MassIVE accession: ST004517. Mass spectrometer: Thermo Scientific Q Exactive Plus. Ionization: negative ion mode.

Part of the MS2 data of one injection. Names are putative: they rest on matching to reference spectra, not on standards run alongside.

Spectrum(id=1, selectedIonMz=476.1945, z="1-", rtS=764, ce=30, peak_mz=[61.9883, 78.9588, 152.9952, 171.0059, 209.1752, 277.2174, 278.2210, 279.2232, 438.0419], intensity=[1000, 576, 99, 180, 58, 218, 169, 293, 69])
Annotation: Not annotated.

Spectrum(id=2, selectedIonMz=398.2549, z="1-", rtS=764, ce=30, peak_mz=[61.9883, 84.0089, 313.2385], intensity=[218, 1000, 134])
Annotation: The ion is best explained as C21H36NO6-.
Peak assignments: 84.0089: C3H2NO2- | 313.2385: C18H33O4- (loss of C3H3NO2)

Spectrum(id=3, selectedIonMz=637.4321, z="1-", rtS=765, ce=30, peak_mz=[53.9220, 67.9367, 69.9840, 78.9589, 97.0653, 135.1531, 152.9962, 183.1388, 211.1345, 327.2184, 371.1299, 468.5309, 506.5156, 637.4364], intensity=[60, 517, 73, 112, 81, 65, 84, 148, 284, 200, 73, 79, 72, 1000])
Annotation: No confident match or formula.

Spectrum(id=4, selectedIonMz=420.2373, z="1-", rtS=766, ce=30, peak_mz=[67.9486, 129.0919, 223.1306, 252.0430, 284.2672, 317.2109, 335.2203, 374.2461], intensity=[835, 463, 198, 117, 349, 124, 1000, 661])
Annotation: Unknown.

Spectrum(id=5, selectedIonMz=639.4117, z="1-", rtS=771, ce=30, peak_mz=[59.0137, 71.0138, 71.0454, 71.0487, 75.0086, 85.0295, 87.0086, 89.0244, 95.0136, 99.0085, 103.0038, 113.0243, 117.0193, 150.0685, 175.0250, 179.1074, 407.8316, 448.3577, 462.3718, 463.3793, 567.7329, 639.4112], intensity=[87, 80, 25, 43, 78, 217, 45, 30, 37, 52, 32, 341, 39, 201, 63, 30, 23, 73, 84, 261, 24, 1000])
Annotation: Ion C35H59O10-, likely [M-H]- of C35H60O10; structure open. Estimated probability 0.96.
Peak assignments: 59.0137: C2H3O2- | 71.0138: C3H3O2- | 75.0086: C2H3O3- | 85.0295: C4H5O2- | 87.0086: C3H3O3- | 89.0244: C3H5O3- | 95.0136: C5H3O2- | 99.0085: C4H3O3- | 103.0038: C3H3O4- | 113.0243: C5H5O3- | 117.0193: C4H5O4- | 150.0685: C9H10O2-• | 175.0250: C6H7O6- | 179.1074: C11H15O2- | 462.3718: C29H50O4-• | 463.3793: C29H51O4- | 639.4112: C35H59O10- (precursor)

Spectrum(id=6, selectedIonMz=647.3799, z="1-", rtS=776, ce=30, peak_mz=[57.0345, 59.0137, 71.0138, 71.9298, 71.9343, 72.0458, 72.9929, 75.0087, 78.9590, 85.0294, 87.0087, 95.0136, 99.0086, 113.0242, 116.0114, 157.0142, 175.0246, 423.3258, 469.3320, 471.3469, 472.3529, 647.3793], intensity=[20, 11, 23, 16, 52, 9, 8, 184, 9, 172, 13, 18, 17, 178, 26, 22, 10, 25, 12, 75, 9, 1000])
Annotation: [M-H]- of Olean-12-en-28-oic acid, 3-(beta-D-glucopyranuronosyloxy)-23-hydroxy-, (3beta,5xi,9xi,18xi)- (C36H56O10); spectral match. CC1(C)CCC2(C(=O)O)CCC3(C)C(=CCC4C5(C)CCC(OC6OC(C(=O)O)C(O)C(O)C6O)C(C)(CO)C5CCC43C)C2C1 Regioisomers cannot be ruled out by MS2.
Peak assignments: 57.0345: C3H5O- | 59.0137: C2H3O2- | 71.0138: C3H3O2- | 72.9929: C2HO3- | 75.0087: C2H3O3- | 85.0294: C4H5O2- | 87.0087: C3H3O3- | 95.0136: C5H3O2- | 99.0086: C4H3O3- | 113.0242: C5H5O3- | 157.0142: C6H5O5- | 175.0246: C6H7O6- | 423.3258: C29H43O2- | 469.3320: C30H45O4- | 471.3469: C30H47O4- | 647.3793: C36H55O10- (precursor)

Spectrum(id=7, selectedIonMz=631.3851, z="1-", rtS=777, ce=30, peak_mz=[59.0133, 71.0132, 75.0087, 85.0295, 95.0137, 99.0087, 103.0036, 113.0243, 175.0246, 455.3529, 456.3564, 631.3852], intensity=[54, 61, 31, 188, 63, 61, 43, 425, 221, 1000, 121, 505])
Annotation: Ion formula C36H55O9-; adduct and structure open. Estimated probability 0.99.
Peak assignments: 59.0133: C2H3O2- | 71.0132: C3H3O2- | 85.0295: C4H5O2- | 95.0137: C5H3O2- | 99.0087: C4H3O3- | 103.0036: C3H3O4- | 113.0243: C5H5O3- | 175.0246: C6H7O6- | 455.3529: C30H47O3- | 631.3852: C36H55O9- (precursor)

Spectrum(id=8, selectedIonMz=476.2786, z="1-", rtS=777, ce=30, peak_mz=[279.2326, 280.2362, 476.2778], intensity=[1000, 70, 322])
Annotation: [M-H]- of LPE 18:2, C23H44NO7P (rule-based lipid annotation).
Peak assignments: 279.2326: C18H31O2- | 476.2778: C23H43NO7P- (precursor)

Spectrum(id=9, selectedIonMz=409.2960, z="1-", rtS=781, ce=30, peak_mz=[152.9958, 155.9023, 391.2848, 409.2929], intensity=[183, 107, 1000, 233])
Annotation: Ion formula C24H41O5-; adduct and structure open. Estimated probability 0.98.
Peak assignments: 391.2848: C24H39O4- (loss of H2O) | 409.2929: C24H41O5- (precursor)
Possible structures for C24H42O5 [M-H]- (probability): CC(CCCC(O)O)C1CCC2C1C(O)CC1C2C(O)CC2CC(O)CCC21C (12%) | something else (88%)

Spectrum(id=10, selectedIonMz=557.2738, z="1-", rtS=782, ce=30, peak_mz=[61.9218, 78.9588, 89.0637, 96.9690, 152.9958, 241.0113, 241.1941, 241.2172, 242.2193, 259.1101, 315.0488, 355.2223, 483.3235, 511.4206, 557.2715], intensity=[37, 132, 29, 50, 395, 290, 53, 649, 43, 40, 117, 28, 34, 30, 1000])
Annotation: Level 3: LPI 15:0 | C24H47O12P | [M-H]-.
Peak assignments: 78.9588: O3P- | 96.9690: H2O4P- | 152.9958: C3H6O5P- | 241.0113: C6H10O8P- | 241.2172: C15H29O2- | 259.1101: C12H20O4P- | 315.0488: C9H16O10P- | 557.2715: C24H46O12P- (precursor)

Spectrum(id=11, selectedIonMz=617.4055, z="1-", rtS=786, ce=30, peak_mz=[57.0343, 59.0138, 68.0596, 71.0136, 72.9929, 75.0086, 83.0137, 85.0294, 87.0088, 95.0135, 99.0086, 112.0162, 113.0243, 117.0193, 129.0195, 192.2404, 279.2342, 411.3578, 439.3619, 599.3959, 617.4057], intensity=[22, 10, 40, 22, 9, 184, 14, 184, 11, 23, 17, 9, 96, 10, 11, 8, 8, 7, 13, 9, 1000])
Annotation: Ion C36H57O8-, likely [M-H]- of C36H58O8; structure open. Estimated probability 0.93.
Peak assignments: 57.0343: C3H5O- | 59.0138: C2H3O2- | 71.0136: C3H3O2- | 72.9929: C2HO3- | 75.0086: C2H3O3- | 83.0137: C4H3O2- | 85.0294: C4H5O2- | 87.0088: C3H3O3- | 95.0135: C5H3O2- | 99.0086: C4H3O3- | 113.0243: C5H5O3- | 117.0193: C4H5O4- | 129.0195: C5H5O4- | 599.3959: C36H55O7- (loss of H2O) | 617.4057: C36H57O8- (precursor)

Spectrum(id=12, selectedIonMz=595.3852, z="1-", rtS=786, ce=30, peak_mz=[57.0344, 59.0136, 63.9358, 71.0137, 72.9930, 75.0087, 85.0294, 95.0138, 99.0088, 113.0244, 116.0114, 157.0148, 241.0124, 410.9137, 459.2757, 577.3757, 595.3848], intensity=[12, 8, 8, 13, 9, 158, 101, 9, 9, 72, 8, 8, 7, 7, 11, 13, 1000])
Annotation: Ion C33H55O9-, likely [M-H]- of C33H56O9; structure open. Estimated probability 0.93.
Peak assignments: 57.0344: C3H5O- | 59.0136: C2H3O2- | 71.0137: C3H3O2- | 72.9930: C2HO3- | 75.0087: C2H3O3- | 85.0294: C4H5O2- | 95.0138: C5H3O2- | 99.0088: C4H3O3- | 113.0244: C5H5O3- | 157.0148: C6H5O5- | 577.3757: C33H53O8- (loss of H2O) | 595.3848: C33H55O9- (precursor)

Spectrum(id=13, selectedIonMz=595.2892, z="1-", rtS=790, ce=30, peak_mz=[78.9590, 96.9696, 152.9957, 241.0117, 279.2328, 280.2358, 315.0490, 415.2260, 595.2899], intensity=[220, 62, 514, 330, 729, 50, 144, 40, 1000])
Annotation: [M-H]- of LPI 18:2, C27H49O12P (rule-based lipid annotation).
Peak assignments: 78.9590: O3P- | 96.9696: H2O4P- | 152.9957: C3H6O5P- | 241.0117: C6H10O8P- | 279.2328: C18H31O2- | 315.0490: C9H16O10P- | 415.2260: C21H36O6P- | 595.2899: C27H48O12P- (precursor)

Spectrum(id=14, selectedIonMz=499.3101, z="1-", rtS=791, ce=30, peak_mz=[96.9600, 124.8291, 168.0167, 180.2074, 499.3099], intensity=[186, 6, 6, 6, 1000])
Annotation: Ion C27H47O6S-, likely [M-H]- of C27H48O6S; structure open. Estimated probability 0.96.
Peak assignments: 96.9600: HO4S- | 499.3099: C27H47O6S- (precursor)
Possible structures for C27H48O6S [M-H]- (probability): CC(C)CCCC(C)C1CCC2C3CC(O)C4(O)CC(OS(=O)(=O)O)CCC4(C)C3CCC12C (18%) | CC(C)C(CCC(C)C1CCC2C3C(O)CC4CC(O)CCC4(C)C3CCC12C)OS(=O)(=O)O (11%) | CC(CCC(O)(OS(=O)(=O)O)C(C)C)C1CCC2C3C(O)CC4CCCCC4(C)C3CCC12C (6%) | something else (65%)

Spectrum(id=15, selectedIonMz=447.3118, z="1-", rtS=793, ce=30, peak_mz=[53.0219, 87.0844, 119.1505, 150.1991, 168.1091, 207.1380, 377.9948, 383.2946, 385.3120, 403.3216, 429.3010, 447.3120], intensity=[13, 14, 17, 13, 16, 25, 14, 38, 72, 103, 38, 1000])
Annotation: Ion C27H43O5-, likely [M-H]- of C27H44O5; structure open. Estimated probability 0.94.
Peak assignments: 383.2946: C26H39O2- (loss of CH2O2 + H2O) | 385.3120: C26H41O2- (loss of CH2O3) | 403.3216: C26H43O3- (loss of CO2) | 429.3010: C27H41O4- (loss of H2O) | 447.3120: C27H43O5- (precursor)
Possible structures for C27H44O5 [M-H]- (probability): CC(=CCCC(C)C1CCC2C3C(O)CC4CC(O)CCC4(C)C3CC(O)C12C)C(=O)O (8%) | Paniculogenin, CC1COC2(OC3CC4C5CC(O)C6CC(O)CCC6(C)C5CCC4(C)C3C2C)C(O)C1 (8%) | something else (84%)

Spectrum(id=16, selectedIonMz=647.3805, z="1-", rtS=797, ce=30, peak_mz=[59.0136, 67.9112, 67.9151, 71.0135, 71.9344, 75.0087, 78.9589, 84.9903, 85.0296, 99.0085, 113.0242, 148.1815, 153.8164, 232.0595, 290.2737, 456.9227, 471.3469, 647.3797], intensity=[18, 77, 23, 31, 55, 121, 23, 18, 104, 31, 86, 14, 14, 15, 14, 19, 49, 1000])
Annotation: Ion C36H55O10-, likely [M-H]- of C36H56O10; structure open. Estimated probability 0.97.
Peak assignments: 59.0136: C2H3O2- | 71.0135: C3H3O2- | 75.0087: C2H3O3- | 85.0296: C4H5O2- | 99.0085: C4H3O3- | 113.0242: C5H5O3- | 232.0595: C9H12O7-• | 471.3469: C30H47O4- | 647.3797: C36H55O10- (precursor)
Possible structures for C36H56O10 [M-H]- (probability): CC1(C)CCC2(C(=O)O)CCC3(C)C(=CCC4C5(C)CCC(OC6OC(C(=O)O)C(O)C(O)C6O)C(C)(CO)C5CCC43C)C2C1 (31%) | CC1(C)CCC2(C(=O)O)CCC3(C)C(=CCC4C5(C)CC(O)C(OC6OC(C(=O)O)C(O)C(O)C6O)C(C)(C)C5CCC43C)C2C1 (3%) | something else (66%)

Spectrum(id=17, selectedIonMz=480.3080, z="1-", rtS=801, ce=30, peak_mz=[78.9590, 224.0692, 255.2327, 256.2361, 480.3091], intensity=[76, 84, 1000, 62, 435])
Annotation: Ion formula C23H47NO7P-; adduct and structure open. Estimated probability 1.00.
Peak assignments: 78.9590: O3P- | 224.0692: C7H15NO5P- | 255.2327: C16H31O2- | 480.3091: C23H47NO7P- (precursor)

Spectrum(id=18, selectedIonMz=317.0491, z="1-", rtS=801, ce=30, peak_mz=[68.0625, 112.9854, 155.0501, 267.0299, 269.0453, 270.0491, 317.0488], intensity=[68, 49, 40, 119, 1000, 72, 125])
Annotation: Best formula C16H14O5S as [M-H]-; not identified further.
Peak assignments: 269.0453: C15H9O5- (loss of CH4S) | 317.0488: C16H13O5S- (precursor)

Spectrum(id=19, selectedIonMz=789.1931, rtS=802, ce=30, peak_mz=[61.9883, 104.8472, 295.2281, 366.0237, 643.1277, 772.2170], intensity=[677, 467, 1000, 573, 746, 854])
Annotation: Unknown.

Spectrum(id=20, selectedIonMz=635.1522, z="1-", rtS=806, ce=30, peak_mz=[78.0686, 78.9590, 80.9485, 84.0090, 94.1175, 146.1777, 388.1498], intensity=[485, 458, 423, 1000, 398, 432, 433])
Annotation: Unassigned.

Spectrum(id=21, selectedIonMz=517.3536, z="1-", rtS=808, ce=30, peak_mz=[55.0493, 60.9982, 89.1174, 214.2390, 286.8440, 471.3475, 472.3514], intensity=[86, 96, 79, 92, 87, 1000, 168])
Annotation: Ion formula C31H49O6-; adduct and structure open. Estimated probability 0.99.
Peak assignments: 471.3475: C30H47O4- (loss of CH2O2)

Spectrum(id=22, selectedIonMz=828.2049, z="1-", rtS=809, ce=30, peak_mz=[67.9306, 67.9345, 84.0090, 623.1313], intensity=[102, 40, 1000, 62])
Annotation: Unassigned.

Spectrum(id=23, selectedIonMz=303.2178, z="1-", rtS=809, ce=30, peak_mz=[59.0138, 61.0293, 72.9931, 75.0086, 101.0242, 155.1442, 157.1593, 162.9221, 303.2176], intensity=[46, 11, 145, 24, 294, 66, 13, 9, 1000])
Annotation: Ion C16H31O5-, likely [M-H]- of C16H32O5; structure open. Estimated probability 1.00.
Peak assignments: 59.0138: C2H3O2- | 72.9931: C2HO3- | 75.0086: C2H3O3- | 101.0242: C4H5O3- | 155.1442: C10H19O- | 157.1593: C10H21O- | 303.2176: C16H31O5- (precursor)
Possible structures for C16H32O5 [M-H]- (probability): 2-[2-(2-decoxyethoxy)ethoxy]acetic acid, CCCCCCCCCCOCCOCCOCC(=O)O (in silico) (19%) | 2-(1-decoxy-3-methoxypropan-2-yl)oxyacetic acid, CCCCCCCCCCOCC(COC)OCC(=O)O (3%) | CCCCCC(CCC)COCCOCCOCC(=O)O (in silico) (3%) | something else (75%)

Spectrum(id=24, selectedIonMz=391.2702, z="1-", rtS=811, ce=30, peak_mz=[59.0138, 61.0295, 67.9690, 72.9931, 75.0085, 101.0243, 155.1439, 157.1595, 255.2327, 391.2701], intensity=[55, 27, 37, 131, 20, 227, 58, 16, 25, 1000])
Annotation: Ion formula C20H39O7-; adduct and structure open. Estimated probability 0.99.
Peak assignments: 59.0138: C2H3O2- | 61.0295: C2H5O2- | 72.9931: C2HO3- | 75.0085: C2H3O3- | 101.0243: C4H5O3- | 155.1439: C10H19O- | 157.1595: C10H21O- | 255.2327: C16H31O2- | 391.2701: C20H39O7- (precursor)

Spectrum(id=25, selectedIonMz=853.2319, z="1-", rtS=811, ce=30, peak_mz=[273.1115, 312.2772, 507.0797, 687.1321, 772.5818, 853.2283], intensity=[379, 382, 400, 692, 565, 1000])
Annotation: No confident match or formula.
